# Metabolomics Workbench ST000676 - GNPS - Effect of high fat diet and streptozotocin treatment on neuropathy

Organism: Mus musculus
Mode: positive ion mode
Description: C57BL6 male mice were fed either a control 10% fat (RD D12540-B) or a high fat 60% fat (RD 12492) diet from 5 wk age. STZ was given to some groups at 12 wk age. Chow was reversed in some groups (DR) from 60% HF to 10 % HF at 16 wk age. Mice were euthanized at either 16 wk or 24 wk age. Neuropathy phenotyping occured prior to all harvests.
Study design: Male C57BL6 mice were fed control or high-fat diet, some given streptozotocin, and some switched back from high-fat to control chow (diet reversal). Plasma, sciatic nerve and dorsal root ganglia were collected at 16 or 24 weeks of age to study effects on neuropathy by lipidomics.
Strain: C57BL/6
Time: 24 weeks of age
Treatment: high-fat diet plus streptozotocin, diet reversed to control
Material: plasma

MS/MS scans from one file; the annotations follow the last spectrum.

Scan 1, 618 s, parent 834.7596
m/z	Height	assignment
263.2384	106
535.4754	2485	C34H63O4+
537.4914	2900	C34H65O4+
547.4728	271	C35H63O4+
549.4913	2455	C35H65O4+
561.4916	4775	C36H65O4+
563.5070	3569	C36H67O4+
575.5078	4126
577.5211	627	C37H69O4+
589.5228	878	C38H69O4+
603.5392	174
817.7298	353	C52H97O6+
834.7598	10000	precursor
Scan 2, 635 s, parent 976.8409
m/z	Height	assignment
293.2256	131
311.2373	258	C22H31O+
339.2908	175	C21H39O3+
367.3217	114
603.5369	279	C39H71O4+
629.5536	712	C41H73O4+
631.5690	3972	C41H75O4+
649.5236	1160	C43H69O4+
651.5414	141
653.5571	136
655.5648	214	C43H75O4+
677.5535	1162	C45H73O4+
679.5713	83
959.8133	1185
973.7169	129
976.8389	10000	precursor
Scan 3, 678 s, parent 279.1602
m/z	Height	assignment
93.0336	232
121.0279	1015	C7H5O2+
149.0222	10000	C8H5O3+
205.0851	1133	C12H13O3+
279.1591	800	precursor
Scan 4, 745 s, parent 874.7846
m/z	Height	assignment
263.2403	53
575.5059	2435	C37H67O4+
576.4954	52
577.5210	1289	C37H69O4+
601.5237	1561
603.5399	719
814.9192	55
857.7556	250	C55H101O6+
872.0031	66
874.7889	10000	precursor

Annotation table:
1 (834.7596): Ion formula C52H100NO6+; adduct and structure open. Class: Glycerolipids.
2 (976.8409): Level 3: TG 60:8 | C63H106O6 | [M+NH4]+.
3 (279.1602): C16H23O4+; most likely C16H22O4 as [M+H]+. No structure assigned. Class: Benzene and substituted derivatives.
Ranked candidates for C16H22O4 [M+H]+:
  Octyl hydrogen phthalate, CCCCCCCCOC(=O)c1ccccc1C(=O)O, p=0.30
  Dibutyl phthalate, CCCCOC(=O)c1ccccc1C(=O)OCCCC, p=0.11
  Diisobutyl phthalate, CC(C)COC(=O)c1ccccc1C(=O)OCC(C)C, p=0.05
  other, p=0.54
4 (874.7846): Ion formula C55H104NO6+; adduct and structure open.
